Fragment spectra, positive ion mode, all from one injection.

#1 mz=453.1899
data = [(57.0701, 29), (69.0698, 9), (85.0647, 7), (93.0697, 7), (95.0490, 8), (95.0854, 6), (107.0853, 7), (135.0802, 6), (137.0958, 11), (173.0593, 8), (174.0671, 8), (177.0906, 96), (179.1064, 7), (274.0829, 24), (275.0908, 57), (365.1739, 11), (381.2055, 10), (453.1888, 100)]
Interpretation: The ion is C26H29O7+. Estimated probability 0.91. RT 5.7 min.
Peak assignments: 453.1888 C26H29O7+ (precursor); 381.2055 C24H29O4+; 365.1739 C23H25O4+; 275.0908 C15H15O5+; 274.0829 C15H14O5+•; 179.1064 C11H15O2+; 177.0906 C11H13O2+; 173.0593 C11H9O2+; 137.0958 C9H13O+; 135.0802 C9H11O+; 107.0853 C8H11+; 95.0854 C7H11+; 95.0490 C6H7O+; 93.0697 C7H9+; 85.0647 C5H9O+; 69.0698 C5H9+; 57.0701 C4H9+

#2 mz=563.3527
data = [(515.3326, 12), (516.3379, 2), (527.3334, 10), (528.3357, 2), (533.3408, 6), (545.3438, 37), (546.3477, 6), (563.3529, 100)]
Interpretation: Ion C30H52NaO8+, likely [M+Na]+ of C30H52O8; structure open. Class: Prenol lipids. Estimated probability 0.95. RT 5.7 min.
Peak assignments: 563.3529 C30H52NaO8+ (precursor); 545.3438 C30H50NaO7+; 515.3326 C29H48NaO6+

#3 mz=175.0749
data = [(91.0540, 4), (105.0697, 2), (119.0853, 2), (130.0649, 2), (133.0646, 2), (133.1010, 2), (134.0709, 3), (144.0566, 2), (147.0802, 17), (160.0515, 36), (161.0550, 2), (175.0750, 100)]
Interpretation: The ion is C11H11O2+. Estimated probability 1.00. RT 5.7 min.
Peak assignments: 175.0750 C11H11O2+ (precursor); 160.0515 C10H8O2+•; 147.0802 C10H11O+; 133.0646 C9H9O+; 119.0853 C9H11+; 105.0697 C8H9+; 91.0540 C7H7+

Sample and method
Organism: Alternaria
MS platform: Q Exactive
Study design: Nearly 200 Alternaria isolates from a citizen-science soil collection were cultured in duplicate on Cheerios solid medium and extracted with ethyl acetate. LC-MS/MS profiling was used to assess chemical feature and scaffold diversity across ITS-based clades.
Extract: ethyl acetate
Material: fungal culture extract
Time: 3 weeks
Method: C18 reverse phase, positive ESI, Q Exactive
Data set: Chemical and Genetic Fungal Diversity
